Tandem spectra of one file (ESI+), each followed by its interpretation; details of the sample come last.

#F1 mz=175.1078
WEAK, up to 15%: 55.0545; 175.1076 [precursor] | STRONG, over 15%: 72.0808 [C4H10N+]; 118.0862 [C5H12NO2+ (loss of C2H3NO)]; 129.1022 [C6H13N2O+ (loss of CH2O2)]
Which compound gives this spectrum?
Ion formula C7H15N2O3+; adduct and structure open. Likely class: Carboxylic acids and derivatives. May be an in-source fragment. Retention time: 1.1 min.

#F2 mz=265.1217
WEAK, up to 15%: 69.0700; 82.0651 [C5H8N+]; 84.0443 [C4H6NO+]; 85.0396 [C3H5N2O+]; 95.0856; 110.0965 [C7H12N+]; 138.0914 [C8H12NO+]; 150.0586; 154.0862 [C8H12NO2+]; 182.0815 [C9H12NO3+ (loss of CH9NOS)]; 247.1110 [C10H19N2O3S+ (loss of H2O)]; 248.0948 | STRONG, over 15%: 56.0497 [C3H6N+]; 72.0808 [C4H10N+]; 74.0600 [C3H8NO+]; 99.0917 [C5H11N2+]; 127.0866 [C6H11N2O+]; 155.1179 [C8H15N2O+]; 173.0921 [C7H13N2O3+ (loss of C3H8OS)]; 201.1232 [C9H17N2O3+ (loss of CH4OS)]; 219.1160 [C9H19N2O2S+ (loss of CH2O2)]; 265.1213 [precursor]
What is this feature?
Likely formula C10H20N2O4S ([M+H]+, ion C10H21N2O4S+). Likely class: Carboxylic acids and derivatives. Retention time: 1.1 min.
Possible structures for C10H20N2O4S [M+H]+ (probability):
CC(C)C(NC(=O)C(N)CCS(C)=O)C(=O)O (in silico), p=19%
other, p=81%

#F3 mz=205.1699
WEAK, up to 15%: 70.0652; 79.0541; 84.0808; 85.0106; 102.0372; 102.0550; 116.0164; 134.0964; 146.0963; 149.0229; 188.0378 | STRONG, over 15%: 105.0699 [C8H9+]; 188.1433 [C13H18N+ (loss of NH3)]; 205.1699 [precursor]
Annotation?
Likely formula C13H20N2 ([M+H]+, ion C13H21N2+). Likely class: Benzene and substituted derivatives. Retention time: 1.1 min.
Possible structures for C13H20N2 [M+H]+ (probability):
1-(2-phenylethyl)piperidin-4-amine, NC1CCN(CCc2ccccc2)CC1, p=10%
3-methyl-1-(2-phenylethyl)pyrrolidin-3-amine, CC1(N)CCN(CCc2ccccc2)C1, p=9%
[1-(2-phenylethyl)pyrrolidin-3-yl]methanamine, NCC1CCN(CCc2ccccc2)C1, p=4%
other, p=77%

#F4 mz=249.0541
WEAK, up to 15%: 56.0498; 58.9951 [C2H3S+]; 71.9293; 72.0807 [C4H10N+]; 76.0392 [C2H6NO2+]; 85.0108; 86.0964 [C5H12N+]; 86.9898 [C3H3OS+]; 88.0217; 88.0392 [C3H6NO2+]; 101.9639; 110.0713; 128.0163 [C5H6NOS+]; 144.0112 [C5H6NO2S+]; 157.0429 [C6H9N2OS+ (loss of C2H4O4)]; 231.0188 | STRONG, over 15%: 100.0215 [C4H6NS+]; 116.0165 [C4H6NOS+]; 146.0270 [C5H8NO2S+]; 162.0219 [C5H8NO3S+ (loss of C3H5NO2)]; 203.0484 [C7H11N2O3S+ (loss of CH2O2)]; 249.0536 [precursor]
What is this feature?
Likely formula C8H12N2O5S ([M+H]+, ion C8H13N2O5S+). Likely class: Carboxylic acids and derivatives. Retention time: 1.1 min.
Possible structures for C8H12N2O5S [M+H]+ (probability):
CC1(C(=O)O)NC(C(=O)NCC(=O)O)CS1 (in silico), p=17%
O=C(O)CNC(=O)C1CSCC(C(=O)O)N1 (in silico), p=3%
other, p=80%

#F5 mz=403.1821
WEAK, up to 15%: 56.0498 [C3H6N+]; 96.0444 [C5H6NO+]; 102.0548 [C4H8NO2+]; 114.0550 [C5H8NO2+]; 132.1019 [C6H14NO2+]; 141.0658 [C6H9N2O2+]; 159.0764 [C6H11N2O3+]; 169.0607 [C7H9N2O3+]; 187.0717 [C7H11N2O4+]; 224.1023 [C10H14N3O3+]; 242.1132 [C10H16N3O4+] | STRONG, over 15%: 70.0652 [C4H8N+]; 74.0600 [C3H8NO+]; 84.0444 [C4H6NO+]; 86.0964 [C5H12N+]; 113.0709 [C5H9N2O+]; 116.0706 [C5H10NO2+]; 199.1076 [C9H15N2O3+]; 270.1079 [C11H16N3O5+]; 288.1185 [C11H18N3O6+]; 367.1605 [C16H23N4O6+ (loss of 2 H2O)]; 385.1723 [C16H25N4O7+ (loss of H2O)]
What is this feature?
Likely formula C16H26N4O8 ([M+H]+, ion C16H27N4O8+). Retention time: 1.1 min.
Possible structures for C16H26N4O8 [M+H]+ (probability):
CC(O)C(NC(=O)CNC(=O)C(N)CCC(=O)O)C(=O)N1CCCC1C(=O)O (in silico), p=18%
other, p=82%

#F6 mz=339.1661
WEAK, up to 15%: 91.0541; 99.0190; 107.0489; 119.0489 [C8H7O+]; 123.0438 [C7H7O2+]; 147.0441 [C9H7O2+]; 162.0553; 231.1132; 276.1347 [C14H18N3O3+ (loss of CH5NO2)]; 304.1280; 314.7217; 339.1661 [precursor] | STRONG, over 15%: 70.0652 [C4H8N+]; 113.0709 [C5H9N2O+]; 115.0865 [C5H11N2O+]; 136.0757 [C8H10NO+]; 141.0660 [C6H9N2O2+]; 165.0545 [C9H9O3+]; 182.0813 [C9H12NO3+]; 259.1076 [C14H15N2O3+ (loss of CH8N2O2)]; 305.1138; 322.1393 [C15H20N3O5+ (loss of NH3)]
What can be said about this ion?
Likely formula C15H22N4O5 ([M+H]+, ion C15H23N4O5+). Likely class: Carboxylic acids and derivatives. Retention time: 1.2 min.
Possible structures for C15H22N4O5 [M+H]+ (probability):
NC(=O)NCCCC(N)C(=O)NC(Cc1ccc(O)cc1)C(=O)O (in silico), p=21%
other, p=79%

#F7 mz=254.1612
WEAK, up to 15%: 70.0651 [C4H8N+]; 72.0807; 84.0805; 87.0440; 97.0755; 98.0601 [C5H8NO+]; 120.0812 [C8H10N+]; 121.0843; 125.0710 [C6H9N2O+]; 166.1338; 183.0836; 185.1045; 194.1286 [C10H16N3O+ (loss of CH4N2O)]; 237.1342 | STRONG, over 15%: 167.1179 [C9H15N2O+ (loss of C2H5N3O)]; 195.1127 [C10H15N2O2+ (loss of CH5N3)]; 254.1607 [precursor]
Annotation?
Ion formula C11H20N5O2+; adduct and structure open. Likely class: Carboxylic acids and derivatives. Retention time: 1.2 min.

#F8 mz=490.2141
WEAK, up to 15%: 55.0545 [C4H7+]; 84.0807 [C5H10N+]; 86.0965 [C5H12N+]; 88.0392 [C3H6NO2+]; 90.0549 [C3H8NO2+]; 101.0706 [C4H9N2O+]; 127.0501 [C5H7N2O2+]; 129.1022 [C6H13N2O+]; 157.0971 [C7H13N2O2+]; 173.0552 [C6H9N2O4+]; 217.0816 [C8H13N2O5+]; 302.0969; 334.1246 [C12H20N3O8+]; 373.1311 | STRONG, over 15%: 72.0808 [C4H10N+]; 84.0444 [C4H6NO+]; 102.0550 [C4H8NO2+]; 201.0875 [C8H13N2O4+]; 245.0763 [C9H13N2O6+]; 272.1241 [C11H18N3O5+]; 401.1651 [C16H25N4O8+ (loss of C3H7NO2)]; 490.2133 [precursor]
Annotation?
Likely formula C19H31N5O10 ([M+H]+, ion C19H32N5O10+). Likely class: Polypeptides. Retention time: 1.2 min.
Possible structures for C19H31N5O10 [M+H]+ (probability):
CC(NC(=O)C(CCC(=O)O)NC(=O)C(CC(=O)O)NC(=O)CNC(=O)C(N)C(C)C)C(=O)O (in silico), p=21%
other, p=79%

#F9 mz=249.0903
WEAK, up to 15%: 56.0498 [C3H6N+]; 58.9952 [C2H3S+]; 74.0600 [C3H8NO+]; 76.0393 [C2H6NO2+]; 86.9898 [C3H3OS+]; 88.0392 [C3H6NO2+]; 102.0552 [C4H8NO2+]; 128.0167 [C5H6NOS+]; 130.0498 [C5H8NO3+]; 144.0113 [C5H6NO2S+]; 146.0809 [C6H12NO3+]; 157.0424 [C6H9N2OS+ (loss of C3H8O3)]; 162.0218 [C5H8NO3S+ (loss of C4H9NO)]; 231.0794 [C9H15N2O3S+ (loss of H2O)] | STRONG, over 15%: 85.0106 [C4H5S+]; 100.0215 [C4H6NS+]; 102.0372 [C4H8NS+]; 116.0164 [C4H6NOS+]; 120.0655 [C4H10NO3+]; 146.0269 [C5H8NO2S+]; 203.0483 [C7H11N2O3S+ (loss of C2H6O)]; 249.0899 [precursor]
What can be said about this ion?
Likely formula C9H16N2O4S ([M+H]+, ion C9H17N2O4S+). Likely class: Carboxylic acids and derivatives. Retention time: 1.2 min.
Possible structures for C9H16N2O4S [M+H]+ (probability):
CC1NC(C(=O)NC(C(=O)O)C(C)O)CS1 (in silico), p=17%
other, p=83%

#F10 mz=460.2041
WEAK, up to 15%: 86.0601 [C4H8NO+]; 114.0549 [C5H8NO2+]; 299.1349 [C12H19N4O5+]; 317.1455 [C12H21N4O6+] | STRONG, over 15%: 70.0651 [C4H8N+]; 74.0600 [C3H8NO+]; 84.0444 [C4H6NO+]; 96.0443 [C5H6NO+]; 102.0549 [C4H8NO2+]; 113.0710 [C5H9N2O+]; 116.0706 [C5H10NO2+]; 124.0393 [C6H6NO2+]; 131.0817 [C5H11N2O2+]; 141.0658 [C6H9N2O2+]; 159.0765 [C6H11N2O3+]; 187.0712 [C7H11N2O4+]; 244.0924 [C9H14N3O5+]; 256.1290 [C11H18N3O4+]; 300.1190 [C12H18N3O6+]; 327.1285; 345.1400 [C13H21N4O7+]; 442.1927 [C18H28N5O8+ (loss of H2O)]
Annotation?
Likely formula C18H29N5O9 ([M+H]+, ion C18H30N5O9+). Likely class: Polypeptides. Retention time: 1.3 min.
Possible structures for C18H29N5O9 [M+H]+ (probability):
CC(O)C(NC(=O)CNC(=O)C(CCC(=O)O)NC(=O)CN)C(=O)N1CCCC1C(=O)O (in silico), p=12%
other, p=88%

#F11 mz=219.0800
WEAK, up to 15%: 55.0545 [C4H7+]; 56.0577; 58.9953 [C2H3S+]; 68.0496; 70.0652 [C4H8N+]; 74.0600; 74.0876; 75.0261; 76.0216; 86.9898; 90.0550 [C3H8NO2+]; 130.0321 [C5H8NOS+ (loss of C3H7NO2)]; 159.9686; 173.0744 [C7H13N2OS+ (loss of CH2O2)]; 176.0375; 202.0532 | STRONG, over 15%: 72.0808 [C4H10N+]; 73.0841; 85.0106 [C4H5S+]; 102.0372 [C4H8NS+]; 116.0706 [C5H10NO2+]; 219.0796 [precursor]
Best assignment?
Ion formula C8H15N2O3S+; adduct and structure open. Likely class: Carboxylic acids and derivatives. Retention time: 1.3 min.

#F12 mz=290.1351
WEAK, up to 15%: 55.0545 [C4H7+]; 70.0288 [C3H4NO+]; 98.0237; 99.0553 [C4H7N2O+]; 110.0240 [C5H4NO2+]; 157.0978; 181.0972 [C9H13N2O2+]; 209.0921 [C10H13N2O3+ (loss of CH7NO3)]; 254.1137; 255.0979 [C11H15N2O5+ (loss of H2O + NH3)]; 272.1236 [C11H18N3O5+ (loss of H2O)]; 290.1358 [precursor] | STRONG, over 15%: 72.0808 [C4H10N+]; 85.0396 [C3H5N2O+]; 88.0393 [C3H6NO2+]; 118.0862 [C5H12NO2+]; 127.0501 [C5H7N2O2+]; 129.1022 [C6H13N2O+]; 145.0607 [C5H9N2O3+]; 173.0556 [C6H9N2O4+]; 175.1078 [C7H15N2O3+]; 226.1185 [C10H16N3O3+ (loss of CH2O2 + H2O)]
Annotation?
Likely formula C11H19N3O6 ([M+H]+, ion C11H20N3O6+). Likely class: Polypeptides. Retention time: 1.3 min.
Possible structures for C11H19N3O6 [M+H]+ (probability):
Asp-Gly-Val, CC(C)C(NC(=O)CNC(=O)C(N)CC(=O)O)C(=O)O, p=43%
other, p=57%

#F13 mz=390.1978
WEAK, up to 15%: 84.0443 [C4H6NO+]; 86.0966 [C5H12N+]; 88.0393 [C3H6NO2+]; 131.0820 [C5H11N2O2+]; 141.0658 [C6H9N2O2+]; 159.0769 [C6H11N2O3+]; 168.0767 [C7H10N3O2+]; 240.1342 [C11H18N3O3+]; 372.1866 [C15H26N5O6+ (loss of H2O)] | STRONG, over 15%: 70.0652 [C4H8N+]; 72.0808 [C4H10N+]; 84.0807 [C5H10N+]; 87.0553 [C3H7N2O+]; 113.0709 [C5H9N2O+]; 115.0867 [C5H11N2O+]; 118.0862 [C5H12NO2+]; 129.1026 [C6H13N2O+]; 228.0971 [C9H14N3O4+]; 255.1081 [C10H15N4O4+]; 256.0916; 273.1195 [C10H17N4O5+]; 373.1728 [C15H25N4O7+ (loss of NH3)]
What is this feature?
Likely formula C15H27N5O7 ([M+H]+, ion C15H28N5O7+). Likely class: Carboxylic acids and derivatives. Retention time: 1.4 min.
Possible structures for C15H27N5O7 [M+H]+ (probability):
CC(C)C(NC(=O)C(CCCNC(N)=O)NC(=O)C(N)CC(=O)O)C(=O)O (in silico), p=12%
other, p=88%

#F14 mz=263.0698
WEAK, up to 15%: 58.9951; 68.0495; 76.0216 [C2H6NS+]; 84.0444 [C4H6NO+]; 96.0445; 97.0107 [C5H5S+]; 102.0549 [C4H8NO2+]; 108.0443; 116.0165 [C4H6NOS+]; 160.0426 [C6H10NO2S+]; 160.0600 [C6H10NO4+]; 199.0532 [C8H11N2O2S+ (loss of CH2O2 + H2O)]; 200.0376; 217.0635 [C8H13N2O3S+ (loss of CH2O2)]; 227.0485 [C9H11N2O3S+ (loss of 2 H2O)]; 245.0586 [C9H13N2O4S+ (loss of H2O)] | STRONG, over 15%: 80.0495 [C5H6N+]; 85.0284 [C4H5O2+]; 114.0371 [C5H8NS+]; 142.0322 [C6H8NOS+]; 170.0271 [C7H8NO2S+ (loss of C2H7NO3)]; 263.0694 [precursor]
What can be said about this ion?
Ion formula C9H15N2O5S+; adduct and structure open. Likely class: Carboxylic acids and derivatives. Retention time: 1.4 min.
Possible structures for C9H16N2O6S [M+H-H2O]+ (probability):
O=C(O)CCC(O)NC(CS)C(=O)NCC(=O)O (in silico), p=16%
other, p=84%

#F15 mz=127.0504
WEAK, up to 15%: 54.0342 [C3H4N+ (loss of C2H3NO2)]; 56.0497 [C3H6N+ (loss of C2HNO2)]; 81.0447 [C4H5N2+ (loss of CH2O2)]; 81.0698; 82.0288 [C4H4NO+ (loss of CH3NO)]; 84.0444 [C4H6NO+ (loss of HNCO)]; 109.0397 [C5H5N2O+ (loss of H2O)]; 116.9720 | STRONG, over 15%: 110.0237 [C5H4NO2+ (loss of NH3)]; 127.0502 [precursor]
What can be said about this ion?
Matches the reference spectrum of Thymine. Formula C5H6N2O2, ion [M+H]+, structure Cc1cnc(O)nc1O. (Diazines). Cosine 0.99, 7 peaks. Possibly an in-source product of F12. Retention time: 1.4 min.

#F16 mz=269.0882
WEAK, up to 15%: 69.0335 [C4H5O+]; 71.0491; 73.0284; 81.0334; 84.0807; 95.0853; 99.0442 [C5H7O2+]; 110.0350 [C4H4N3O+]; 110.0712 [C5H8N3+]; 117.0547 [C5H9O3+]; 120.0810 [C8H10N+]; 121.0841; 136.0141; 154.0247 [C5H4N3O3+] | STRONG, over 15%: 153.0407 [C5H5N4O2+]
Which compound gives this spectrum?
Likely formula C10H12N4O5 ([M+H]+, ion C10H13N4O5+). Likely class: Purine nucleosides. Retention time: 1.4 min.
Possible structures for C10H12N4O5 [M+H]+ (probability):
O=c1[nH]c(=O)c2ncn(C3CC(O)C(CO)O3)c2[nH]1, p=6%
xanthosine, O=c1nc(O)c2c(ncn2C2CC(O)C(CO)O2)[nH]1, p=4%
other, p=90%

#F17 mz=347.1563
WEAK, up to 15%: 55.0545 [C4H7+]; 70.0653 [C4H8N+]; 74.0600 [C3H8NO+]; 84.0807 [C5H10N+]; 85.0396 [C3H5N2O+]; 99.0555 [C4H7N2O+]; 311.1358 [C13H19N4O5+ (loss of 2 H2O)]; 329.1800 | STRONG, over 15%: 72.0808 [C4H10N+]; 86.0963 [C5H12N+]; 88.0393 [C3H6NO2+]; 101.0710 [C4H9N2O+]; 118.0862 [C5H12NO2+]; 127.0501 [C5H7N2O2+]; 129.1023 [C6H13N2O+]; 145.0612 [C5H9N2O3+]; 173.0560 [C6H9N2O4+]; 175.1080 [C7H15N2O3+]; 226.1187 [C10H16N3O3+]; 230.0771 [C8H12N3O5+]; 283.1398 [C12H19N4O4+ (loss of CH2O2 + H2O)]; 329.1458 [C13H21N4O6+ (loss of H2O)]
Annotation?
Likely formula C13H22N4O7 ([M+H]+, ion C13H23N4O7+). Retention time: 1.4 min.
Possible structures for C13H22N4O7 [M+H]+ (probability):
CC(C)C(NC(=O)CNC(=O)C(CC(=O)O)NC(=O)CN)C(=O)O (in silico), p=17%
other, p=83%

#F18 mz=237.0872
WEAK, up to 15%: 55.0544; 74.0236 [C2H4NO2+]; 84.0809 [C5H10N+]; 86.0964; 104.0495 [C7H6N+]; 129.1024; 132.0444 [C8H6NO+]; 148.0394 [C8H6NO2+ from *C(=O)c1ccccc1NC=O] | STRONG, over 15%: 72.0808; 94.0653 [C6H8N+]; 99.0077 [C4H3O3+]; 118.0652 [C8H8N+]; 120.0444 [C7H6NO+ from *c1ccccc1NC=O]; 136.0758 [C8H10NO+]; 146.0601 [C9H8NO+ (loss of C2H5NO3)]; 150.0550 [C8H8NO2+ from *C(=O)c1ccccc1NC=O]; 164.0702 [C9H10NO2+ from *CC(=O)c1ccccc1NC=O]; 174.0551 [C10H8NO2+ (loss of CH5NO2)]; 192.0657 [C10H10NO3+ (loss of CH3NO)]; 202.0500 [C11H8NO3+ (loss of H2O + NH3)]; 220.0604 [C11H10NO4+ (loss of NH3)]; 237.0867 [precursor]
Best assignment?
[M+H]+, C11H12N2O4, NC(CC(=O)c1ccccc1NC=O)C(=O)O, Formylkynurenine [level 2]. Compound class: Organic oxygen compounds > Organooxygen compounds. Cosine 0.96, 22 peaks. Retention time: 1.4 min.

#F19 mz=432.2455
WEAK, up to 15%: 56.0497; 70.0651 [C4H8N+]; 72.0807 [C4H10N+]; 84.0445 [C4H6NO+]; 86.0963 [C5H12N+]; 88.0392 [C3H6NO2+]; 101.0709 [C4H9N2O+]; 102.0549; 116.0706 [C5H10NO2+]; 127.0501 [C5H7N2O2+]; 147.1130; 173.0554; 215.1388 [C10H19N2O3+]; 226.1177 [C10H16N3O3+]; 229.1174; 260.1968 [C12H26N3O3+]; 283.1401 [C12H19N4O4+]; 301.1503 [C12H21N4O5+]; 414.2329 | STRONG, over 15%: 84.0808 [C5H10N+]; 129.1023 [C6H13N2O+]; 432.2437 [precursor]
Which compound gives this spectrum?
Likely formula C18H33N5O7 ([M+H]+, ion C18H34N5O7+). Likely class: Polypeptides. Retention time: 1.4 min.

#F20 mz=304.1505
WEAK, up to 15%: 74.0060; 96.0444 [C5H6NO+]; 98.0237 [C4H4NO2+]; 99.0554 [C4H7N2O+]; 113.0597 [C6H9O2+]; 114.0552 [C5H8NO2+]; 124.0394 [C6H6NO2+]; 129.1022 [C6H13N2O+]; 131.0273; 142.0500 [C6H8NO3+]; 175.1080 [C7H15N2O3+]; 189.1237 [C8H17N2O3+]; 226.8934; 240.1348 [C11H18N3O3+ (loss of CH2O2 + H2O)]; 286.1396 [C12H20N3O5+ (loss of H2O)] | STRONG, over 15%: 72.0808 [C4H10N+]; 84.0444 [C4H6NO+]; 88.0393 [C3H6NO2+]; 118.0863 [C5H12NO2+]; 141.0660 [C6H9N2O2+]; 159.0765 [C6H11N2O3+]; 187.0713 [C7H11N2O4+]
What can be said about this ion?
Likely formula C12H21N3O6 ([M+H]+, ion C12H22N3O6+). Retention time: 1.4 min.
Possible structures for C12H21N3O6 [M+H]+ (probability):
Asp-Ala-Val, CC(NC(=O)C(N)CC(=O)O)C(=O)NC(C(=O)O)C(C)C, p=26%
other, p=74%

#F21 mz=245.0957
WEAK, up to 15%: 54.0449; 72.0806; 84.0445; 84.0809; 85.0106 [C4H5S+]; 86.0965; 96.0518; 105.8733; 116.0707 [C5H10NO2+]; 125.0711 [C6H9N2O+]; 129.1022; 153.1019; 156.0475; 202.0529; 227.0844; 227.1303 | STRONG, over 15%: 70.0652 [C4H8N+]; 102.0372 [C4H8NS+]; 181.0972 [C9H13N2O2+ (loss of CH4OS)]; 245.0951 [precursor]
Identity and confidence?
Likely formula C10H16N2O3S ([M+H]+, ion C10H17N2O3S+). Likely class: Carboxylic acids and derivatives. Retention time: 1.5 min.

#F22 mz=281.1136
WEAK, up to 15%: 55.0545 [C4H7+]; 103.0543 [C8H7+]; 119.0491; 123.0441; 136.0758 [C8H10NO+]; 165.0549 [C9H9O3+]; 182.0812 [C9H12NO3+ (loss of C4H5NO2)]; 281.1133 [precursor] | STRONG, over 15%: 72.0808 [C4H10N+]; 120.0809 [C8H10N+]
What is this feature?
C13H17N2O5+ fits the precursor and fragments; [M+H]+ of C13H16N2O5. Structure not assigned. Retention time: 1.5 min.

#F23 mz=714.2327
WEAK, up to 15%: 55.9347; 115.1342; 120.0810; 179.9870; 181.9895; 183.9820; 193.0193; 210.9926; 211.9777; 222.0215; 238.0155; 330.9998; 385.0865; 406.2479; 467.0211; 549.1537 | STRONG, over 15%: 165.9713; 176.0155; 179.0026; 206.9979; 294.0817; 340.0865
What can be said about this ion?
No annotation. Retention time: 1.5 min.

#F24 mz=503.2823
WEAK, up to 15%: 86.0963 [C5H12N+]; 101.0711 [C4H9N2O+]; 101.1075 [C5H13N2+]; 132.1017 [C6H14NO2+]; 133.0604 [C4H9N2O3+]; 139.0864 [C7H11N2O+]; 197.1277 [C10H17N2O2+]; 205.0975 [C11H13N2O2+]; 209.0914 [C10H13N2O3+]; 243.1345; 244.1293 [C10H18N3O4+]; 354.1764 [C15H24N5O5+]; 500.9903 | STRONG, over 15%: 83.0604 [C4H7N2+]; 84.0445 [C4H6NO+]; 84.0807 [C5H10N+]; 129.1022 [C6H13N2O+]; 226.1186 [C10H16N3O3+]; 242.1495 [C11H20N3O3+]; 260.1608 [C11H22N3O4+]; 372.1876 [C15H26N5O6+]; 503.2820 [precursor]
Best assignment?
Likely formula C21H38N6O8 ([M+H]+, ion C21H39N6O8+). Likely class: Polypeptides. Retention time: 1.5 min.
Possible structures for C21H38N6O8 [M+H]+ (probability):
CC(C)CC(NC(=O)C(CCC(N)=O)NC(=O)C(CCCCN)NC(=O)C(N)CC(=O)O)C(=O)O (in silico), p=12%
other, p=88%

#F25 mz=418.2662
WEAK, up to 15%: 72.0809; 74.0599 [C3H8NO+]; 101.1075 [C5H13N2+]; 102.9463; 111.0745; 159.0771 [C6H11N2O3+]; 186.1236 [C8H16N3O2+]; 363.7693 | STRONG, over 15%: 84.0808 [C5H10N+]; 86.0965 [C5H12N+]; 110.0712 [C5H8N3+]; 129.1025 [C6H13N2O+]; 418.2654 [precursor]
Which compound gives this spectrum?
Likely formula C18H35N5O6 ([M+H]+, ion C18H36N5O6+). Likely class: Polypeptides. Retention time: 1.5 min.
Possible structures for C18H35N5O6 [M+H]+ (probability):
CC(C)CC(NC(=O)C(NC(=O)CNC(=O)C(N)CCCCN)C(C)O)C(=O)O (in silico), p=7%
CCC(C)C(NC(=O)C(NC(=O)CNC(=O)C(N)CCCCN)C(C)O)C(=O)O (in silico), p=3%
other, p=90%

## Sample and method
Sample origin: Homo sapiens
Acquired on: Q Exactive
Sample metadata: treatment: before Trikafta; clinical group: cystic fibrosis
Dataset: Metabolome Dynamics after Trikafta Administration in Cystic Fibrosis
Keywords: Cystic fibrosis, TRIKAFTA
Repository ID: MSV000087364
